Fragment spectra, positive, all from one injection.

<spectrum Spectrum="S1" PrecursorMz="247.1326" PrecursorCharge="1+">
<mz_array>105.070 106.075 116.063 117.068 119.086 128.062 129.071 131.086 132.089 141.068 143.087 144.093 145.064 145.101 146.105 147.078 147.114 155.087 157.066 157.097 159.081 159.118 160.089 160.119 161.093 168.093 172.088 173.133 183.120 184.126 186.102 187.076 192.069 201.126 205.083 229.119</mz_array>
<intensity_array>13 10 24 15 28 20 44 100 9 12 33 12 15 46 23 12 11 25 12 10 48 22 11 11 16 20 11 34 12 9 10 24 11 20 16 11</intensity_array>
<ion>"C8H9+" "" "C9H8+•" "" "C9H11+" "C10H8+•" "C10H9+" "C10H11+" "" "" "" "" "C10H9O+" "C11H13+" "" "" "" "" "C11H9O+ loss of C4H10O2" "" "C11H11O+ loss of C4H8O2" "C12H15+ loss of C3H4O3" "C11H12O+•" "" "" "" "C12H12O+•" "C13H17+ loss of C2H2O3" "" "" "" "C12H11O2+ loss of C3H8O" "" "" "" ""</ion>
</spectrum>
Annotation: Composition C15H19O3+; not identified further. (p = 1.00). Elutes at 4.0 min.

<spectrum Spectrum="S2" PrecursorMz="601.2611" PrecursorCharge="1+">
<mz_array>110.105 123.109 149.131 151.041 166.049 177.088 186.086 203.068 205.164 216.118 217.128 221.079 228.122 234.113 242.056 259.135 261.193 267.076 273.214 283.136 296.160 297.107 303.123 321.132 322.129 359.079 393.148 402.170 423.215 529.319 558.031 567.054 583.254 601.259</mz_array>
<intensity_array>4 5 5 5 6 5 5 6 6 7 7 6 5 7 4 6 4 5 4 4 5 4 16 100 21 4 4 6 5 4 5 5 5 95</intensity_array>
<ion>"" "" "" "" "" "C9H14NaO2+" "" "C10H12NaO3+" "" "" "" "C10H14NaO4+" "" "" "" "C16H19O3+" "" "" "" "" "" "" "C17H19O5+" "C15H22NaO6+" "" "C18H15O8+" "" "" "C24H32NaO5+" "" "" "" "C30H40NaO10+ loss of H2O" "precursor"</ion>
</spectrum>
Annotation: Composition C30H42NaO11+; not identified further. Class: Prenol lipids. (p = 0.97). Elutes at 4.4 min.

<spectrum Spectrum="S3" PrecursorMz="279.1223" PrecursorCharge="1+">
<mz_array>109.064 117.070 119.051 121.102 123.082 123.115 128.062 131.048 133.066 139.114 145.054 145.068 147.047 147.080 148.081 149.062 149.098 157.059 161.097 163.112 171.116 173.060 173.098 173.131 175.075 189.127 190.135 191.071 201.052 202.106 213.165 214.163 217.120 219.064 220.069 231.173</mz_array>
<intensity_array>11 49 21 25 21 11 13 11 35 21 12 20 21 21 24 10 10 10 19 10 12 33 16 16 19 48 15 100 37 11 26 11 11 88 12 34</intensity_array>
<ion>"" "C9H9+" "" "C9H13+" "" "" "C10H8+•" "" "C9H9O+" "" "" "" "" "C10H11O+" "" "" "" "" "C11H13O+" "C11H15O+" "" "C11H9O2+" "" "" "C11H11O2+" "C13H17O+ loss of C2H2O4" "C13H18O+•" "C11H11O3+ loss of C4H8O2" "" "" "" "" "" "C12H11O4+ loss of C3H8O" "" ""</ion>
</spectrum>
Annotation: Composition C15H19O5+; not identified further. (p = 0.99). Elutes at 4.5 min.

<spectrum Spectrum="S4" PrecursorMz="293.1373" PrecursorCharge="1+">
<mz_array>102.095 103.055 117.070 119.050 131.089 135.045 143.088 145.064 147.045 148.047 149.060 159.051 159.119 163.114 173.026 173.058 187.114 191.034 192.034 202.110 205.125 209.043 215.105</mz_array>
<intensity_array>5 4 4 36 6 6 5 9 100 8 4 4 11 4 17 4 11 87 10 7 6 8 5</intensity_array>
<ion>"" "C8H7+" "C9H9+" "C8H7O+" "" "" "" "C10H9O+" "C9H7O2+" "" "C9H9O2+" "" "" "" "" "" "" "C10H7O4+" "" "" "" "" ""</ion>
</spectrum>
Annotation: C16H21O5+; most likely C16H20O5 as [M+H]+. No structure assigned. (p = 0.94). Elutes at 4.7 min.

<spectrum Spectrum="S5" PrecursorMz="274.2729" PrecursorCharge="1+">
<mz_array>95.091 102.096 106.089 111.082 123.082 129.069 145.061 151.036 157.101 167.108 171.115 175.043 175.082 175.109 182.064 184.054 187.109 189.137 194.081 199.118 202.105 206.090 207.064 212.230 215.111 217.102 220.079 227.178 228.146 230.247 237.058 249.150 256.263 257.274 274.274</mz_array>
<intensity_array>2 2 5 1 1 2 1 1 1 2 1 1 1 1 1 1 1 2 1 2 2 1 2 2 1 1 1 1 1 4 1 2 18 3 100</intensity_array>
<ion>"" "" "" "" "" "" "" "" "" "" "" "" "" "" "" "" "" "" "" "" "" "" "" "" "" "" "" "" "" "C14H32NO+ loss of C2H4O" "" "" "C16H34NO+ loss of H2O" "" "precursor"</ion>
</spectrum>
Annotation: Composition C16H36NO2+; not identified further. (p = 0.93). Elutes at 4.9 min.
Chance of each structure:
  Palmitic acid, CCCCCCCCCCCCCCCC(=O)O as [M+NH4]+ 0.26
  Lauryldiethanolamine, CCCCCCCCCCCCN(CCO)CCO as [M+H]+ 0.06
  other 0.68

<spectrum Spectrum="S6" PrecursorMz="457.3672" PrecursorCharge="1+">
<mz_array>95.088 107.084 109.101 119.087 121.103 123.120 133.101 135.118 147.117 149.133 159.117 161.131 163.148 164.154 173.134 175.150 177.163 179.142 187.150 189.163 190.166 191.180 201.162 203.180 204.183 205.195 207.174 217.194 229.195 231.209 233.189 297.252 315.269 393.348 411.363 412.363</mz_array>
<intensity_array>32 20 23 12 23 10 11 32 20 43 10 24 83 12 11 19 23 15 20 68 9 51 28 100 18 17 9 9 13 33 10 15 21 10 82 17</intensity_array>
<ion>"" "" "C8H13+" "C9H11+" "" "" "C10H13+" "" "C11H15+" "C11H17+" "C12H15+" "" "C12H19+" "" "C13H17+" "" "C13H21+" "" "" "C14H21+" "" "C14H23+" "" "C15H23+" "" "C15H25+" "C14H23O+" "" "C17H25+" "" "" "" "C22H35O+" "" "C29H47O+ loss of CH2O2" ""</ion>
</spectrum>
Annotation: C30H49O3+; most likely C30H48O3 as [M+H]+. No structure assigned. Class: Prenol lipids. (p = 0.95). Elutes at 7.2 min.
Chance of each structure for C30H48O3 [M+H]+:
  Oleanolic acid, CC1(C)CCC2(C(=O)O)CCC3(C)C(=CCC4C5(C)CCC(O)C(C)(C)C5CCC43C)C2C1 0.30
  Ursolic acid, CC1CCC2(C(=O)O)CCC3(C)C(=CCC4C5(C)CCC(O)C(C)(C)C5CCC43C)C2C1C 0.15
  CC(C)=C1CCC2(C(=O)O)CCC3(C)C(CCC4C5(C)CCC(O)C(C)(C)C5CCC43C)C12 0.08
  28-oxoallobetulin, CC1(C)CCC23CCC4(C)C(CCC5C6(C)CCC(O)C(C)(C)C6CCC54C)C2C1OC3=O 0.04
  Maprounic acid, CC1(C)CCC2(C(=O)O)CC=C3C(C)(CCC4C3(C)CCC3C(C)(C)C(O)CCC43C)C2C1 0.03
  other 0.40

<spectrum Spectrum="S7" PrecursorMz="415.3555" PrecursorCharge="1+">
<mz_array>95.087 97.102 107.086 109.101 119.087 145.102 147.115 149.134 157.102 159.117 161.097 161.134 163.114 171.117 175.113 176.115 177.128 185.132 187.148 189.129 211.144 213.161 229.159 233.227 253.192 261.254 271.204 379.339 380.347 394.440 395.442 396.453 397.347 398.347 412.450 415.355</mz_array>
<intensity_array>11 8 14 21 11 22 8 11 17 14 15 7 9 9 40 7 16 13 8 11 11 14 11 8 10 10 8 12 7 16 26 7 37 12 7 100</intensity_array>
<ion>"C7H11+" "C7H13+" "C8H11+" "C8H13+" "" "C11H13+" "" "" "C12H13+" "C12H15+" "C11H13O+" "C12H17+" "" "C13H15+" "C12H15O+" "" "C12H17O+" "C14H17+" "C14H19+" "C13H17O+" "" "" "C16H21O+" "C17H29+" "" "" "" "C28H43+ loss of 2 H2O" "" "" "" "" "C28H45O+ loss of H2O" "" "" "precursor"</ion>
</spectrum>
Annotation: C28H47O2+; most likely C28H46O2 as [M+H]+. No structure assigned. (p = 0.93). Elutes at 8.4 min.
Chance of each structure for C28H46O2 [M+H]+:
  CC(C)C(C)CCC(C)C1CCC2C3C(C=O)=C4CC(O)CCC4(C)C3CCC12C 0.20
  CC(CCCC(C)(C)C)C1CCC2C3C(=O)C=C4CC(O)CCC4(C)C3CCC12C 0.05
  7-Ketocampesterol, CC(C)C(C)CCC(C)C1CCC2C3C(=O)C=C4CC(O)CCC4(C)C3CCC12C 0.03
  other 0.72

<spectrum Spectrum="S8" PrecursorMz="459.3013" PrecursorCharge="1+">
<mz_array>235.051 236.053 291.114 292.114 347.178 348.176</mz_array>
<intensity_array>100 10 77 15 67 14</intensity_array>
<ion>"C12H12O3P+" "" "C16H20O3P+" "" "C20H28O3P+" ""</ion>
</spectrum>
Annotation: C28H44O3P+; most likely C28H43O3P as [M+H]+. No structure assigned. Class: Benzene and substituted derivatives. (p = 0.90). Elutes at 8.5 min.
Chance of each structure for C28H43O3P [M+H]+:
  bis(2,4-ditert-butylphenyl) hydrogen phosphite, CC(C)(C)c1ccc(OP(O)Oc2ccc(C(C)(C)C)cc2C(C)(C)C)c(C(C)(C)C)c1 0.49
  bis(3,5-ditert-butylphenyl) hydrogen phosphite, CC(C)(C)c1cc(OP(O)Oc2cc(C(C)(C)C)cc(C(C)(C)C)c2)cc(C(C)(C)C)c1 0.03
  bis(3,4-ditert-butylphenyl) hydrogen phosphite, CC(C)(C)c1ccc(OP(O)Oc2ccc(C(C)(C)C)c(C(C)(C)C)c2)cc1C(C)(C)C 0.03
  other 0.45

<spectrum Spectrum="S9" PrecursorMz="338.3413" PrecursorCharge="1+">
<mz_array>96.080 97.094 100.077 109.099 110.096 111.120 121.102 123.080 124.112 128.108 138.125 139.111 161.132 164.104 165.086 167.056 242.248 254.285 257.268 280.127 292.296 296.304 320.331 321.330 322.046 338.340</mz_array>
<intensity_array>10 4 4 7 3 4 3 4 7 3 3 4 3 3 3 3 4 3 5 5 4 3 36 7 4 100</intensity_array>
<ion>"C6H10N+" "" "" "" "C7H12N+" "" "C9H13+" "C8H11O+" "C8H14N+" "" "" "" "C12H17+" "" "" "" "C15H32NO+ loss of C7H12" "C17H36N+ loss of C5H8O" "" "" "" "" "C22H42N+ loss of H2O" "" "" "precursor"</ion>
</spectrum>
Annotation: Composition C22H44NO+; not identified further. (p = 0.91). Elutes at 9.1 min.

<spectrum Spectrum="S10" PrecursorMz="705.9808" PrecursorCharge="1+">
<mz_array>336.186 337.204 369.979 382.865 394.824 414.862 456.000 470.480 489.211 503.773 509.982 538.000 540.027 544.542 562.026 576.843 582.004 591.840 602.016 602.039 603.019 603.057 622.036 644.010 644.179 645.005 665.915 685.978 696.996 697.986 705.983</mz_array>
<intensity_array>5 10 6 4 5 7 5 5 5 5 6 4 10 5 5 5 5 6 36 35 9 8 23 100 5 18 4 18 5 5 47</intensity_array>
<ion>"" "" "" "" "" "" "" "" "" "" "" "" "" "" "" "" "" "" "C15H21FNO19S2+" "C17H22FKNO19+" "" "" "C18H21FNO20S+ loss of CHKS" "C19H22FKO19S+•" "" "C18H21FKNO19S+•" "" "C19H21KNO20S2+ loss of HF" "" "" "precursor"</ion>
</spectrum>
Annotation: Ion C19H22FKNO20S2+; neutral C19H22FNO20S2, RDBE 9; structure open. Elutes at 12.8 min.

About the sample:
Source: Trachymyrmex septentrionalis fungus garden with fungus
MS platform: maXis
Study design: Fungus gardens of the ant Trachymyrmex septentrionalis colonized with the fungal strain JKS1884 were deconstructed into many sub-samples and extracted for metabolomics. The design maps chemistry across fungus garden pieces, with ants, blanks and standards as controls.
This injection: extract: dichloromethane-methanol 2:1; material: fungus garden; strain: JKS1884; method: C18 reverse phase, ESI positive, maXis Q-TOF
Data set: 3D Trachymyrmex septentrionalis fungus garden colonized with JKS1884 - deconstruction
